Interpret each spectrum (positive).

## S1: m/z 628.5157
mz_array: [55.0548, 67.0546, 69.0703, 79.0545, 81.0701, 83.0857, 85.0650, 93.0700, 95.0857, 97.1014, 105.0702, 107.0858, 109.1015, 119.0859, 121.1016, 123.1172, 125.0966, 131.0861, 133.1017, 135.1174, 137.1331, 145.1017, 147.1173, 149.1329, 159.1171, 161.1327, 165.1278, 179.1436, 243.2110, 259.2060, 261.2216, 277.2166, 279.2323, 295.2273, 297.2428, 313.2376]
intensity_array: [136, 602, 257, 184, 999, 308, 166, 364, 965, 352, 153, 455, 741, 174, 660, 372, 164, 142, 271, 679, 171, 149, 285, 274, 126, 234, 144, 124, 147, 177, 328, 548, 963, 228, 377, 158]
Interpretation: Ion C36H70NO7+, likely [M+NH4]+ of C36H66O7; structure open. Eluted at 5.6 min.
Peaks: m/z 55.0548 C4H7+; m/z 67.0546 C5H7+; m/z 69.0703 C5H9+; m/z 79.0545 C6H7+; m/z 81.0701 C6H9+; m/z 83.0857 C6H11+; m/z 85.0650 C5H9O+; m/z 93.0700 C7H9+; m/z 95.0857 C7H11+; m/z 97.1014 C7H13+; m/z 105.0702 C8H9+; m/z 107.0858 C8H11+; m/z 109.1015 C8H13+; m/z 119.0859 C9H11+; m/z 121.1016 C9H13+; m/z 123.1172 C9H15+; m/z 125.0966 C8H13O+; m/z 131.0861 C10H11+; m/z 133.1017 C10H13+; m/z 135.1174 C10H15+; m/z 137.1331 C10H17+; m/z 145.1017 C11H13+; m/z 147.1173 C11H15+; m/z 149.1329 C11H17+; m/z 159.1171 C12H15+; m/z 161.1327 C12H17+; m/z 165.1278 C11H17O+; m/z 179.1436 C12H19O+; m/z 243.2110 C18H27+; m/z 259.2060 C18H27O+; m/z 261.2216 C18H29O+; m/z 277.2166 C18H29O2+; m/z 279.2323 C18H31O2+; m/z 295.2273 C18H31O3+; m/z 297.2428 C18H33O3+; m/z 313.2376 C18H33O4+

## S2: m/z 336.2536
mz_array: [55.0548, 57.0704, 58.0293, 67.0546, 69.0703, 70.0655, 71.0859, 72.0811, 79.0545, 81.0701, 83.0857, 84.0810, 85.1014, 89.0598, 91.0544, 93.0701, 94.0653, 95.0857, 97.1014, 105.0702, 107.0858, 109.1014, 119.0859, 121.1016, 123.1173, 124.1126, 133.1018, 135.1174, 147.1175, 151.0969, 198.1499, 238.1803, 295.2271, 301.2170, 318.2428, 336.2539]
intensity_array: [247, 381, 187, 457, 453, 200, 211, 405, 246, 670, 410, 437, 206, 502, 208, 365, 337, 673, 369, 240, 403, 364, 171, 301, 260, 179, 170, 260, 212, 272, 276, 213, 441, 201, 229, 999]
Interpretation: The ion is C20H34NO3+. Eluted at 5.6 min.
Peaks: m/z 55.0548 C4H7+; m/z 57.0704 C4H9+; m/z 58.0293 C2H4NO+; m/z 67.0546 C5H7+; m/z 69.0703 C5H9+; m/z 70.0655 C4H8N+; m/z 71.0859 C5H11+; m/z 72.0811 C4H10N+; m/z 79.0545 C6H7+; m/z 81.0701 C6H9+; m/z 83.0857 C6H11+; m/z 84.0810 C5H10N+; m/z 85.1014 C6H13+; m/z 91.0544 C7H7+; m/z 93.0701 C7H9+; m/z 94.0653 C6H8N+; m/z 95.0857 C7H11+; m/z 97.1014 C7H13+; m/z 105.0702 C8H9+; m/z 107.0858 C8H11+; m/z 109.1014 C8H13+; m/z 119.0859 C9H11+; m/z 121.1016 C9H13+; m/z 123.1173 C9H15+; m/z 124.1126 C8H14N+; m/z 133.1018 C10H13+; m/z 135.1174 C10H15+; m/z 147.1175 C11H15+ loss of C9H19NO3; m/z 198.1499 C11H20NO2+ loss of C9H14O; m/z 238.1803 C14H24NO2+ loss of C6H10O; m/z 295.2271 C18H31O3+ loss of C2H3N; m/z 301.2170 C20H29O2+ loss of H2O + NH3; m/z 318.2428 C20H32NO2+ loss of H2O; m/z 336.2539 C20H34NO3+ (precursor)

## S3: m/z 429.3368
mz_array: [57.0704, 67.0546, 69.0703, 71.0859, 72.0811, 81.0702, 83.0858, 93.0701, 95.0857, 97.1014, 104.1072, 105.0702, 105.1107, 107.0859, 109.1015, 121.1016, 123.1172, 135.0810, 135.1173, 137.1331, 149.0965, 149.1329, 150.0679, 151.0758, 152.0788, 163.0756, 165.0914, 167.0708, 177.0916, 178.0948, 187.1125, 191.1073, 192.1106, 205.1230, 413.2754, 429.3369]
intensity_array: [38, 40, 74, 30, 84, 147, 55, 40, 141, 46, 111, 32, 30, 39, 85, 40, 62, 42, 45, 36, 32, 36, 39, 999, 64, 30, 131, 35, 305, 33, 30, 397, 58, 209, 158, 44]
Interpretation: The ion is C28H45O3+. Class: Prenol lipids. Eluted at 5.6 min.
Peaks: m/z 69.0703 C5H9+; m/z 81.0702 C6H9+; m/z 83.0858 C6H11+; m/z 93.0701 C7H9+; m/z 95.0857 C7H11+; m/z 97.1014 C7H13+; m/z 109.1015 C8H13+; m/z 123.1172 C9H15+; m/z 135.0810 C9H11O+; m/z 135.1173 C10H15+; m/z 151.0758 C9H11O2+; m/z 165.0914 C10H13O2+; m/z 177.0916 C11H13O2+; m/z 191.1073 C12H15O2+; m/z 205.1230 C13H17O2+; m/z 429.3369 C28H45O3+ (precursor)
Possible structures (probability): 13'-Carboxy-gamma-tocopherol, Cc1c(O)cc2c(c1C)OC(C)(CCCC(C)CCCC(C)CCCC(C)C(=O)O)CC2 as [M+H-H2O]+: 0.14; CC(C)=CCCC(C)=CCCC(C)=CCCC(C)(O)CCc1cc(O)c(C)c(C)c1O as [M+H]+: 0.05; CC(C)=CCCC(C)=CCCC(C)=CCCC(C)(O)CCc1c(C)c(O)cc(C)c1O as [M+H]+: 0.04; something else: 0.77

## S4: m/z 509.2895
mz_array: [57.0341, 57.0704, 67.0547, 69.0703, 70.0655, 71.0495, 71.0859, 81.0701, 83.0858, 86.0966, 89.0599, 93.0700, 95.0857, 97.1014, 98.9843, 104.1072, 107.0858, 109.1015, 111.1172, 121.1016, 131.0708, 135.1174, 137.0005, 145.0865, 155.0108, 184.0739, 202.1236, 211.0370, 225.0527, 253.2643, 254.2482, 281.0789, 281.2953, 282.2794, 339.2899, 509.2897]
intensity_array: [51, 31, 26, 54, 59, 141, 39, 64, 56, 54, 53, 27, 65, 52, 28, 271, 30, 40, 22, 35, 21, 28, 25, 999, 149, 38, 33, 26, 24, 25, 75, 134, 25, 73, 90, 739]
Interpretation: The ion is C29H42NaO6+. This ion alone may not settle the call. Eluted at 5.6 min.
Peaks: m/z 57.0341 C3H5O+; m/z 69.0703 C5H9+; m/z 71.0495 C4H7O+; m/z 81.0701 C6H9+; m/z 83.0858 C6H11+; m/z 95.0857 C7H11+; m/z 97.1014 C7H13+; m/z 109.1015 C8H13+; m/z 145.0865 C7H13O3+; m/z 281.0789 C15H14NaO4+; m/z 339.2899 C21H39O3+ loss of C8H3NaO3; m/z 509.2897 C29H42NaO6+ (precursor)

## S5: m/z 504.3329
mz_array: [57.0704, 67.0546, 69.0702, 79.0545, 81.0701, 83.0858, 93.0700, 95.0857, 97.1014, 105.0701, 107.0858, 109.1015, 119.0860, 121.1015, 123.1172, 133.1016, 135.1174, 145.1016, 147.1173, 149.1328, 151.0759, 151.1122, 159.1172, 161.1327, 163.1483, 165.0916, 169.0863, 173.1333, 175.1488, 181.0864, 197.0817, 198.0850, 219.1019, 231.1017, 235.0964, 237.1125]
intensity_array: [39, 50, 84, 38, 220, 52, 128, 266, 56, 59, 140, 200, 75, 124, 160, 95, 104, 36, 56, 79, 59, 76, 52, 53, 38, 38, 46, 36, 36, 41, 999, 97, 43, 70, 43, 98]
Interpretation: The ion is C29H46NO6+. Eluted at 5.6 min.
Peaks: m/z 67.0546 C5H7+; m/z 69.0702 C5H9+; m/z 81.0701 C6H9+; m/z 83.0858 C6H11+; m/z 93.0700 C7H9+; m/z 95.0857 C7H11+; m/z 97.1014 C7H13+; m/z 105.0701 C8H9+; m/z 107.0858 C8H11+; m/z 109.1015 C8H13+; m/z 119.0860 C9H11+; m/z 121.1015 C9H13+; m/z 123.1172 C9H15+; m/z 133.1016 C10H13+; m/z 135.1174 C10H15+; m/z 147.1173 C11H15+; m/z 149.1328 C11H17+; m/z 151.0759 C9H11O2+; m/z 151.1122 C10H15O+; m/z 159.1172 C12H15+; m/z 161.1327 C12H17+; m/z 169.0863 C9H13O3+; m/z 181.0864 C10H13O3+; m/z 197.0817 C10H13O4+; m/z 219.1019 C13H15O3+; m/z 231.1017 C14H15O3+; m/z 235.0964 C13H15O4+; m/z 237.1125 C13H17O4+

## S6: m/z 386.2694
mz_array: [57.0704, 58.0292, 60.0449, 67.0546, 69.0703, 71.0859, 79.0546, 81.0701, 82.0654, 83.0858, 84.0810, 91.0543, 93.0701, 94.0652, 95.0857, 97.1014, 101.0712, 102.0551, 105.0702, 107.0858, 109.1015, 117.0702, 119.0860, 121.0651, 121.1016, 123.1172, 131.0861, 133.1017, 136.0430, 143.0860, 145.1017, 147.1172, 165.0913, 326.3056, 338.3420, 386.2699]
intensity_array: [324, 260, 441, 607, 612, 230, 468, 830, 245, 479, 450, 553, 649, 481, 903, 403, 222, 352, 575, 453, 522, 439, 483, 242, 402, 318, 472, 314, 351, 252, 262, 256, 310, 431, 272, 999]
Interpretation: The ion is C24H36NO3+. Eluted at 5.6 min.
Peaks: m/z 57.0704 C4H9+; m/z 58.0292 C2H4NO+; m/z 60.0449 C2H6NO+; m/z 67.0546 C5H7+; m/z 69.0703 C5H9+; m/z 71.0859 C5H11+; m/z 79.0546 C6H7+; m/z 81.0701 C6H9+; m/z 82.0654 C5H8N+; m/z 83.0858 C6H11+; m/z 84.0810 C5H10N+; m/z 91.0543 C7H7+; m/z 93.0701 C7H9+; m/z 94.0652 C6H8N+; m/z 95.0857 C7H11+; m/z 97.1014 C7H13+; m/z 102.0551 C4H8NO2+; m/z 105.0702 C8H9+; m/z 107.0858 C8H11+; m/z 109.1015 C8H13+; m/z 117.0702 C9H9+; m/z 119.0860 C9H11+; m/z 121.0651 C8H9O+; m/z 121.1016 C9H13+; m/z 123.1172 C9H15+; m/z 131.0861 C10H11+; m/z 133.1017 C10H13+; m/z 143.0860 C11H11+; m/z 145.1017 C11H13+; m/z 147.1172 C11H15+; m/z 165.0913 C10H13O2+; m/z 386.2699 C24H36NO3+ (precursor)

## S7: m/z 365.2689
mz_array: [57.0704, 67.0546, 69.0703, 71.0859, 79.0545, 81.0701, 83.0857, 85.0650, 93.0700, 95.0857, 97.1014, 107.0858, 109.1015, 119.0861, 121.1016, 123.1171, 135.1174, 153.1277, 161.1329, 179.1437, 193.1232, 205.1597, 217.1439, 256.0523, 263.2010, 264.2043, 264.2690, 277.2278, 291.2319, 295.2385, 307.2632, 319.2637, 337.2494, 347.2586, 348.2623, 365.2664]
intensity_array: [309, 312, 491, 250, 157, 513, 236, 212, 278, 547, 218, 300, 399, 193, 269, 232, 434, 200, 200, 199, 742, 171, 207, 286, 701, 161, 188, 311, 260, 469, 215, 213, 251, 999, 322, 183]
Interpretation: Precursor ion composition C22H37O4+; no structure assigned. Eluted at 5.6 min.
Peaks: m/z 57.0704 C4H9+; m/z 67.0546 C5H7+; m/z 69.0703 C5H9+; m/z 71.0859 C5H11+; m/z 79.0545 C6H7+; m/z 81.0701 C6H9+; m/z 83.0857 C6H11+; m/z 85.0650 C5H9O+; m/z 93.0700 C7H9+; m/z 95.0857 C7H11+; m/z 97.1014 C7H13+; m/z 107.0858 C8H11+; m/z 109.1015 C8H13+; m/z 119.0861 C9H11+; m/z 121.1016 C9H13+; m/z 123.1171 C9H15+; m/z 135.1174 C10H15+; m/z 153.1277 C10H17O+; m/z 161.1329 C12H17+; m/z 179.1437 C12H19O+ loss of C10H18O3; m/z 193.1232 C12H17O2+ loss of C10H20O2; m/z 205.1597 C14H21O+ loss of C8H16O3; m/z 217.1439 C11H21O4+ loss of C11H16; m/z 263.2010 C17H27O2+ loss of C5H10O2; m/z 291.2319 C19H31O2+ loss of C3H6O2; m/z 307.2632 C20H35O2+ loss of C2H2O2; m/z 319.2637 C21H35O2+ loss of CH2O2; m/z 347.2586 C22H35O3+ loss of H2O; m/z 365.2664 C22H37O4+ (precursor)

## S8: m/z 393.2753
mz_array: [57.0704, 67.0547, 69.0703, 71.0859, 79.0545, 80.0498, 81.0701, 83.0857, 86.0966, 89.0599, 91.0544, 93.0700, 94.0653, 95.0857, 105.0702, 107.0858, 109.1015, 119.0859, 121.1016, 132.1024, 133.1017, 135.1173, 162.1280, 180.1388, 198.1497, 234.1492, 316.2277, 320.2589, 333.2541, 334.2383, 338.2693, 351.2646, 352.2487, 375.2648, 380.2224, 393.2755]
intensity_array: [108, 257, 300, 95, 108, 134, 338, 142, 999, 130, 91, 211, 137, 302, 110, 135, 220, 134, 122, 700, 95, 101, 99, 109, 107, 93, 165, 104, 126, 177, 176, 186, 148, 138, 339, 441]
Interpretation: The ion is C22H37N2O4+. This ion alone may not settle the call. Eluted at 5.7 min.
Peaks: m/z 57.0704 C4H9+; m/z 67.0547 C5H7+; m/z 69.0703 C5H9+; m/z 71.0859 C5H11+; m/z 79.0545 C6H7+; m/z 80.0498 C5H6N+; m/z 81.0701 C6H9+; m/z 83.0857 C6H11+; m/z 86.0966 C5H12N+; m/z 91.0544 C7H7+; m/z 93.0700 C7H9+; m/z 94.0653 C6H8N+; m/z 95.0857 C7H11+; m/z 105.0702 C8H9+; m/z 107.0858 C8H11+; m/z 109.1015 C8H13+; m/z 119.0859 C9H11+; m/z 121.1016 C9H13+; m/z 132.1024 C6H14NO2+; m/z 133.1017 C10H13+; m/z 135.1173 C10H15+; m/z 162.1280 C11H16N+; m/z 180.1388 C11H18NO+; m/z 198.1497 C11H20NO2+ loss of C11H17NO2; m/z 234.1492 C14H20NO2+ loss of C8H17NO2; m/z 316.2277 C20H30NO2+ loss of C2H7NO2; m/z 320.2589 C20H34NO2+ loss of C2H3NO2; m/z 333.2541 C20H33N2O2+ loss of C2H4O2; m/z 334.2383 C20H32NO3+ loss of C2H5NO; m/z 338.2693 C20H36NO3+ loss of C2HNO; m/z 351.2646 C20H35N2O3+ loss of C2H2O; m/z 352.2487 C20H34NO4+ loss of C2H3N; m/z 375.2648 C22H35N2O3+ loss of H2O; m/z 393.2755 C22H37N2O4+ (precursor)

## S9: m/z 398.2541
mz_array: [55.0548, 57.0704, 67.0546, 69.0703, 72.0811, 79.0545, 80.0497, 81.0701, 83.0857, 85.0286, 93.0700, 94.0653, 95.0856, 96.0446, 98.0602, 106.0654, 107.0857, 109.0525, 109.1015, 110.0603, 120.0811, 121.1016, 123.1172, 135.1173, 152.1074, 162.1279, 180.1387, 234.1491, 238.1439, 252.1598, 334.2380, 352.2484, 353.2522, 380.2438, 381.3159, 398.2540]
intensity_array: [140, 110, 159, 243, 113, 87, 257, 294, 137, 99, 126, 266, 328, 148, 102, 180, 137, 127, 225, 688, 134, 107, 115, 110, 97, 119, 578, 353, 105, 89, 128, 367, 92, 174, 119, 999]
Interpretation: The ion is C21H36NO6+. Eluted at 5.7 min.
Peaks: m/z 55.0548 C4H7+; m/z 57.0704 C4H9+; m/z 67.0546 C5H7+; m/z 69.0703 C5H9+; m/z 72.0811 C4H10N+; m/z 79.0545 C6H7+; m/z 80.0497 C5H6N+; m/z 81.0701 C6H9+; m/z 83.0857 C6H11+; m/z 85.0286 C4H5O2+; m/z 93.0700 C7H9+; m/z 94.0653 C6H8N+; m/z 95.0856 C7H11+; m/z 96.0446 C5H6NO+; m/z 98.0602 C5H8NO+; m/z 106.0654 C7H8N+; m/z 107.0857 C8H11+; m/z 109.0525 C6H7NO+•; m/z 109.1015 C8H13+; m/z 110.0603 C6H8NO+; m/z 120.0811 C8H10N+; m/z 121.1016 C9H13+; m/z 123.1172 C9H15+; m/z 135.1173 C10H15+; m/z 152.1074 C9H14NO+; m/z 162.1279 C11H16N+; m/z 180.1387 C11H18NO+; m/z 234.1491 C14H20NO2+ loss of C7H16O4; m/z 238.1439 C13H20NO3+ loss of C8H16O3; m/z 252.1598 C14H22NO3+ loss of C7H14O3; m/z 334.2380 C20H32NO3+ loss of CH2O2 + H2O; m/z 352.2484 C20H34NO4+ loss of CH2O2; m/z 380.2438 C21H34NO5+ loss of H2O; m/z 398.2540 C21H36NO6+ (precursor)

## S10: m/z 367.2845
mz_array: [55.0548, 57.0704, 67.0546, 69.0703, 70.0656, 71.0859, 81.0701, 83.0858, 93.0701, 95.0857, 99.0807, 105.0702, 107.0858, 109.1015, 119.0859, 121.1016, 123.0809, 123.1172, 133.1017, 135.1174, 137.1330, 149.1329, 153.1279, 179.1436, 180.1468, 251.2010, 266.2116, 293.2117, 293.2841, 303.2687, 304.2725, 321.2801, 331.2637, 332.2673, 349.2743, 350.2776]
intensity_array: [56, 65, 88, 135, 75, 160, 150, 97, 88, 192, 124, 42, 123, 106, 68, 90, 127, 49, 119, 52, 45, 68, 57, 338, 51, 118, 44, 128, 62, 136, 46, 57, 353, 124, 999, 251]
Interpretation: Ion C22H39O4+, likely [M+H]+ of C22H38O4; structure open. Eluted at 5.8 min.
Peaks: m/z 55.0548 C4H7+; m/z 57.0704 C4H9+; m/z 67.0546 C5H7+; m/z 69.0703 C5H9+; m/z 71.0859 C5H11+; m/z 81.0701 C6H9+; m/z 83.0858 C6H11+; m/z 93.0701 C7H9+; m/z 95.0857 C7H11+; m/z 99.0807 C6H11O+; m/z 105.0702 C8H9+; m/z 107.0858 C8H11+; m/z 109.1015 C8H13+; m/z 119.0859 C9H11+; m/z 121.1016 C9H13+; m/z 123.0809 C8H11O+; m/z 123.1172 C9H15+; m/z 133.1017 C10H13+; m/z 135.1174 C10H15+; m/z 137.1330 C10H17+; m/z 149.1329 C11H17+; m/z 153.1279 C10H17O+; m/z 179.1436 C12H19O+ loss of C10H20O3; m/z 251.2010 C16H27O2+ loss of C6H12O2; m/z 293.2117 C18H29O3+ loss of C4H10O; m/z 293.2841 C20H37O+ loss of C2H2O3; m/z 303.2687 C21H35O+ loss of CH2O2 + H2O; m/z 321.2801 C21H37O2+ loss of CH2O2; m/z 331.2637 C22H35O2+ loss of 2 H2O; m/z 349.2743 C22H37O3+ loss of H2O

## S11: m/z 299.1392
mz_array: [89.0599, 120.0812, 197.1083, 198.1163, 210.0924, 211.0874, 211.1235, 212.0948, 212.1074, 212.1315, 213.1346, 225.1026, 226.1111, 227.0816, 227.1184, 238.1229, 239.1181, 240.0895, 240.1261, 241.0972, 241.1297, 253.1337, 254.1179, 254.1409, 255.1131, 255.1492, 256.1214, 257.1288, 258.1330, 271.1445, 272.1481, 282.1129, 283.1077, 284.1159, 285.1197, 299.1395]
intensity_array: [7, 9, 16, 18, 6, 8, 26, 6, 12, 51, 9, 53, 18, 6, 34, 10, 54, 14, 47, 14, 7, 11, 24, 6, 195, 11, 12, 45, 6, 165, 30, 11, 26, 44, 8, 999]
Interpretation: Tentative composition C17H19N2O3+. Eluted at 6.0 min.
Peaks: m/z 120.0812 C8H10N+ loss of C9H9NO3; m/z 197.1083 C13H13N2+ loss of C4H6O3; m/z 211.0874 C13H11N2O+ loss of C4H8O2; m/z 211.1235 C14H15N2+ loss of C3H4O3; m/z 212.1074 C14H14NO+ loss of C3H5NO2; m/z 212.1315 C14H16N2+•; m/z 225.1026 C14H13N2O+ loss of C3H6O2; m/z 227.1184 C14H15N2O+ loss of C3H4O2; m/z 238.1229 C16H16NO+ loss of CH3NO2; m/z 239.1181 C15H15N2O+ loss of C2H4O2; m/z 240.1261 C15H16N2O+•; m/z 241.0972 C14H13N2O2+ loss of C3H6O; m/z 253.1337 C16H17N2O+ loss of CH2O2; m/z 254.1179 C16H16NO2+ loss of CH3NO; m/z 255.1131 C15H15N2O2+ loss of C2H4O; m/z 255.1492 C16H19N2O+ loss of CO2; m/z 257.1288 C15H17N2O2+ loss of C2H2O; m/z 271.1445 C16H19N2O2+ loss of CO; m/z 282.1129 C17H16NO3+ loss of NH3; m/z 283.1077 C16H15N2O3+ loss of CH4; m/z 284.1159 C16H16N2O3+•; m/z 299.1395 C17H19N2O3+ (precursor)

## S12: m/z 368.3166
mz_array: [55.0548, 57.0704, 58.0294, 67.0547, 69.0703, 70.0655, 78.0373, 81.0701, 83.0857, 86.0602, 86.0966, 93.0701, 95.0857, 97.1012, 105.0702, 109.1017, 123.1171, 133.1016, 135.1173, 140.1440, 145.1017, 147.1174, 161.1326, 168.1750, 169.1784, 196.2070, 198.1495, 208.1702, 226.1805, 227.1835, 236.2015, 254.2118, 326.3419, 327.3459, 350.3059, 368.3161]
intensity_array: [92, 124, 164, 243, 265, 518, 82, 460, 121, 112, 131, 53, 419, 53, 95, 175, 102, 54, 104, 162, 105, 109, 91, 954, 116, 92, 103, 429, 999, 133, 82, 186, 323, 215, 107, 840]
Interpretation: Tentative composition C22H42NO3+. Eluted at 6.0 min.
Peaks: m/z 55.0548 C4H7+; m/z 57.0704 C4H9+; m/z 58.0294 C2H4NO+; m/z 67.0547 C5H7+; m/z 69.0703 C5H9+; m/z 70.0655 C4H8N+; m/z 81.0701 C6H9+; m/z 83.0857 C6H11+; m/z 86.0602 C4H8NO+; m/z 86.0966 C5H12N+; m/z 93.0701 C7H9+; m/z 95.0857 C7H11+; m/z 97.1012 C7H13+; m/z 105.0702 C8H9+; m/z 109.1017 C8H13+; m/z 123.1171 C9H15+; m/z 133.1016 C10H13+; m/z 135.1173 C10H15+; m/z 140.1440 C9H18N+; m/z 145.1017 C11H13+; m/z 147.1174 C11H15+; m/z 161.1326 C12H17+; m/z 168.1750 C11H22N+; m/z 196.2070 C13H26N+ loss of C9H16O3; m/z 198.1495 C11H20NO2+ loss of C11H22O; m/z 208.1702 C13H22NO+ loss of C9H20O2; m/z 226.1805 C13H24NO2+ loss of C9H18O; m/z 236.2015 C15H26NO+ loss of C7H16O2; m/z 254.2118 C15H28NO2+ loss of C7H14O; m/z 350.3059 C22H40NO2+ loss of H2O; m/z 368.3161 C22H42NO3+ (precursor)

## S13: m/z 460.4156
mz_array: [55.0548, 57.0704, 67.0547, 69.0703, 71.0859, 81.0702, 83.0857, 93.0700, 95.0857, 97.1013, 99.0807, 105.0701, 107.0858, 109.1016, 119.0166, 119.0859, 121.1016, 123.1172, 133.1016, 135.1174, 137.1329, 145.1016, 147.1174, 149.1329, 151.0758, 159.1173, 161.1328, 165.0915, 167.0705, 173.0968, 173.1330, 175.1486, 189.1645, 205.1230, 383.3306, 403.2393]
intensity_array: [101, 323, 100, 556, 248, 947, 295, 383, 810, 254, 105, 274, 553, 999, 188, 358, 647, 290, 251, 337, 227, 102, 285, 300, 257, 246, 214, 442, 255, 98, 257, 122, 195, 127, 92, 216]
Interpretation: Ion C30H54NO2+, likely [M+NH4]+ of C30H50O2; structure open. Class: Prenol lipids. Eluted at 6.0 min.
Peaks: m/z 55.0548 C4H7+; m/z 57.0704 C4H9+; m/z 67.0547 C5H7+; m/z 69.0703 C5H9+; m/z 71.0859 C5H11+; m/z 81.0702 C6H9+; m/z 83.0857 C6H11+; m/z 93.0700 C7H9+; m/z 95.0857 C7H11+; m/z 97.1013 C7H13+; m/z 99.0807 C6H11O+; m/z 105.0701 C8H9+; m/z 107.0858 C8H11+; m/z 109.1016 C8H13+; m/z 119.0859 C9H11+; m/z 121.1016 C9H13+; m/z 123.1172 C9H15+; m/z 133.1016 C10H13+; m/z 135.1174 C10H15+; m/z 137.1329 C10H17+; m/z 145.1016 C11H13+; m/z 147.1174 C11H15+; m/z 149.1329 C11H17+; m/z 151.0758 C9H11O2+; m/z 159.1173 C12H15+; m/z 161.1328 C12H17+; m/z 165.0915 C10H13O2+; m/z 173.0968 C12H13O+; m/z 173.1330 C13H17+; m/z 175.1486 C13H19+; m/z 189.1645 C14H21+; m/z 205.1230 C13H17O2+; m/z 383.3306 C27H43O+ loss of C3H11NO
Possible structures for C30H50O2 [M+NH4]+ (probability): diepoxysqualene, CC(=CCCC=C(C)CCC=C(C)CCC1OC1(C)C)CCC=C(C)CCC1OC1(C)C: 0.20; CC(=CCCC=C(C)CCC1OC1(C)C)CCC=C(C)CCC=C(C)CCC1OC1(C)C: 0.03; something else: 0.77

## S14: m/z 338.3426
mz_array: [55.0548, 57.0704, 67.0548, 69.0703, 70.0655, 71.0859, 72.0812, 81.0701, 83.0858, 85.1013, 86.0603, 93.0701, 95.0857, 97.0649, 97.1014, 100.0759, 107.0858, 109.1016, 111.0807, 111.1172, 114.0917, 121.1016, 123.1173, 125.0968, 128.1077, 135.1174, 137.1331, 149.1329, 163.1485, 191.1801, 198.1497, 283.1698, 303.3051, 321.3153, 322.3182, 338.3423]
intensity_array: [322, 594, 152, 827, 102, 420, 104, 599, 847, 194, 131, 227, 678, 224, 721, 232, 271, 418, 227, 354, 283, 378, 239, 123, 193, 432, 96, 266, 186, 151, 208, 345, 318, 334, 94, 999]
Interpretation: The ion is C22H44NO+. Class: Fatty Acyls. Eluted at 6.1 min.
Peaks: m/z 55.0548 C4H7+; m/z 57.0704 C4H9+; m/z 67.0548 C5H7+; m/z 69.0703 C5H9+; m/z 70.0655 C4H8N+; m/z 71.0859 C5H11+; m/z 72.0812 C4H10N+; m/z 81.0701 C6H9+; m/z 83.0858 C6H11+; m/z 85.1013 C6H13+; m/z 86.0603 C4H8NO+; m/z 93.0701 C7H9+; m/z 95.0857 C7H11+; m/z 97.0649 C6H9O+; m/z 97.1014 C7H13+; m/z 100.0759 C5H10NO+; m/z 107.0858 C8H11+; m/z 109.1016 C8H13+; m/z 111.0807 C7H11O+; m/z 111.1172 C8H15+; m/z 114.0917 C6H12NO+; m/z 121.1016 C9H13+; m/z 123.1173 C9H15+; m/z 125.0968 C8H13O+; m/z 128.1077 C7H14NO+; m/z 135.1174 C10H15+; m/z 137.1331 C10H17+; m/z 149.1329 C11H17+ loss of C11H27NO; m/z 163.1485 C12H19+ loss of C10H25NO; m/z 303.3051 C22H39+ loss of H2O + NH3; m/z 321.3153 C22H41O+ loss of NH3; m/z 338.3423 C22H44NO+ (precursor)

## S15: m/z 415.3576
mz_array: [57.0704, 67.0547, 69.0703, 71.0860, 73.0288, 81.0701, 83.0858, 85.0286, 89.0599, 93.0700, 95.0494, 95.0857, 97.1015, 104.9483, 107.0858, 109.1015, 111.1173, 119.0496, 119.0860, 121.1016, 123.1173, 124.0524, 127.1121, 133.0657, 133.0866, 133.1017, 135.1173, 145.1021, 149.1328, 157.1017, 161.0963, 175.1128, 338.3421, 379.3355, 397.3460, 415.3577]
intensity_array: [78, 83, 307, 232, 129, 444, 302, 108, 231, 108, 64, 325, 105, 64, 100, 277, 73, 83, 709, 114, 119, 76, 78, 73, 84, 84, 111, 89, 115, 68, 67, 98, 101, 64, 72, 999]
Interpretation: Ion C28H47O2+, likely [M+H]+ of C28H46O2; structure open. Class: Steroids and steroid derivatives. Eluted at 6.2 min.
Peaks: m/z 57.0704 C4H9+; m/z 67.0547 C5H7+; m/z 69.0703 C5H9+; m/z 71.0860 C5H11+; m/z 73.0288 C3H5O2+; m/z 81.0701 C6H9+; m/z 83.0858 C6H11+; m/z 85.0286 C4H5O2+; m/z 93.0700 C7H9+; m/z 95.0494 C6H7O+; m/z 95.0857 C7H11+; m/z 97.1015 C7H13+; m/z 107.0858 C8H11+; m/z 109.1015 C8H13+; m/z 111.1173 C8H15+; m/z 119.0496 C8H7O+; m/z 119.0860 C9H11+; m/z 121.1016 C9H13+; m/z 123.1173 C9H15+; m/z 124.0524 C7H8O2+•; m/z 127.1121 C8H15O+; m/z 133.0657 C9H9O+; m/z 133.1017 C10H13+; m/z 135.1173 C10H15+; m/z 145.1021 C11H13+; m/z 149.1328 C11H17+; m/z 157.1017 C12H13+; m/z 161.0963 C11H13O+; m/z 175.1128 C12H15O+; m/z 415.3577 C28H47O2+ (precursor)
Possible structures for C28H46O2 [M+H]+ (probability): 7-Ketocampesterol, CC(C)C(C)CCC(C)C1CCC2C3C(=O)C=C4CC(O)CCC4(C)C3CCC12C: 0.04; CCC(CCCC1CCC2C3C(=O)C=C4CC(O)CCC4(C)C3CCC12C)C(C)C: 0.04; CC(C)C(C)CCC(C)C1CCC2C3C(C=O)=C4CC(O)CCC4(C)C3CCC12C: 0.04; something else: 0.88

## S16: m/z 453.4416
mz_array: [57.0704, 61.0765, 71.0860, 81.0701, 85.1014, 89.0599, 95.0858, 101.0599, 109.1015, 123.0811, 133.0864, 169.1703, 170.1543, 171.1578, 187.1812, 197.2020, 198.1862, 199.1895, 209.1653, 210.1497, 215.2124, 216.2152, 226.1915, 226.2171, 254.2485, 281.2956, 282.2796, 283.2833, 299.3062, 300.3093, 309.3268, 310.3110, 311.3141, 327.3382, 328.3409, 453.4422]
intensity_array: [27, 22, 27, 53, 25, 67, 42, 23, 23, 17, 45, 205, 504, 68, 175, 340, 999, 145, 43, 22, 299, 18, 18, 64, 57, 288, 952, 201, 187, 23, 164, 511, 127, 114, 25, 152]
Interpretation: Ion C28H57N2O2+, likely [M+H]+ of C28H56N2O2; structure open. Eluted at 6.3 min.
Peaks: m/z 81.0701 C6H9+; m/z 95.0858 C7H11+; m/z 169.1703 C10H21N2+; m/z 170.1543 C10H20NO+; m/z 187.1812 C10H23N2O+; m/z 197.2020 C12H25N2+; m/z 198.1862 C12H24NO+; m/z 209.1653 C12H21N2O+; m/z 215.2124 C12H27N2O+; m/z 226.2171 C14H28NO+; m/z 254.2485 C16H32NO+ loss of C12H25NO; m/z 281.2956 C18H37N2+ loss of C10H20O2; m/z 282.2796 C18H36NO+ loss of C10H21NO; m/z 299.3062 C18H39N2O+ loss of C10H18O; m/z 309.3268 C20H41N2+ loss of C8H16O2; m/z 310.3110 C20H40NO+ loss of C8H17NO; m/z 327.3382 C20H43N2O+ loss of C8H14O; m/z 453.4422 C28H57N2O2+ (precursor)
Possible structures for C28H56N2O2 [M+H]+ (probability): N-[2-(octanoylamino)ethyl]octadecanamide, CCCCCCCCCCCCCCCCCC(=O)NCCNC(=O)CCCCCCC: 0.48; CCCCCCCCCCCCCCCC(=O)NCCNC(=O)CCCCCCCCC (in silico): 0.03; something else: 0.49

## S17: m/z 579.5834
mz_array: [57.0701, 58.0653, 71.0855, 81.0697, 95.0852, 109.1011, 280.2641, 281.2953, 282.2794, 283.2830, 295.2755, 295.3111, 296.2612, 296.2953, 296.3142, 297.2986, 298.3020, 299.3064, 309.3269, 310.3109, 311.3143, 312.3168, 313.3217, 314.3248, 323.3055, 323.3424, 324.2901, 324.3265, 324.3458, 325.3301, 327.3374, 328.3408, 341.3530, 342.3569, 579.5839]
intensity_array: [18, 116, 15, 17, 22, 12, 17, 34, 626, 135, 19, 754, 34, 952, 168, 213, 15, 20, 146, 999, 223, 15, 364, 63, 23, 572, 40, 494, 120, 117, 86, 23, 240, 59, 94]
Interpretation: Ion C37H75N2O2+, likely [M+H]+ of C37H74N2O2; structure open. Class: Fatty Acyls. Eluted at 6.4 min.
Peaks: m/z 58.0653 C3H8N+; m/z 282.2794 C18H36NO+; m/z 295.3111 C19H39N2+; m/z 296.2953 C19H38NO+; m/z 309.3269 C20H41N2+; m/z 310.3109 C20H40NO+; m/z 313.3217 C19H41N2O+; m/z 323.3424 C21H43N2+; m/z 324.3265 C21H42NO+; m/z 327.3374 C20H43N2O+; m/z 341.3530 C21H45N2O+; m/z 579.5839 C37H75N2O2+ (precursor)

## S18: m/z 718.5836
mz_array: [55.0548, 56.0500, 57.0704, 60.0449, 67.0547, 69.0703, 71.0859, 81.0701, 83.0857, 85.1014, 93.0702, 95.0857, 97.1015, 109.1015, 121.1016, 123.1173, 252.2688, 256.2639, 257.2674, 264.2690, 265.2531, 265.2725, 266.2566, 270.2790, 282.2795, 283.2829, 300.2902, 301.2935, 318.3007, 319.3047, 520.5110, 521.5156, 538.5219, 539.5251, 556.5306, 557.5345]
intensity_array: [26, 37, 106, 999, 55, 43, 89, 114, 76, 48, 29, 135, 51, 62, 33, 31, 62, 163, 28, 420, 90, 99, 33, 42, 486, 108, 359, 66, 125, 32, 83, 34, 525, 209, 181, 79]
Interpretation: Ion C40H80NO9+, likely [M+H]+ of C40H79NO9; structure open. Class: Fatty Acyls. Eluted at 6.4 min.
Peaks: m/z 57.0704 C4H9+; m/z 60.0449 C2H6NO+; m/z 67.0547 C5H7+; m/z 69.0703 C5H9+; m/z 71.0859 C5H11+; m/z 81.0701 C6H9+; m/z 83.0857 C6H11+; m/z 85.1014 C6H13+; m/z 95.0857 C7H11+; m/z 97.1015 C7H13+; m/z 109.1015 C8H13+; m/z 252.2688 C17H34N+; m/z 256.2639 C16H34NO+; m/z 264.2690 C18H34N+; m/z 265.2531 C18H33O+; m/z 270.2790 C17H36NO+; m/z 282.2795 C18H36NO+; m/z 300.2902 C18H38NO2+; m/z 318.3007 C18H40NO3+; m/z 520.5110 C34H66NO2+ loss of C6H14O7; m/z 538.5219 C34H68NO3+ loss of C6H12O6; m/z 556.5306 C34H70NO4+ loss of C6H10O5

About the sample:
Sample origin: Mus musculus
Mass spectrometer: Q Exactive
Material: feces
Study: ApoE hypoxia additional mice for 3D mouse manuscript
Keywords: bile acids, murine
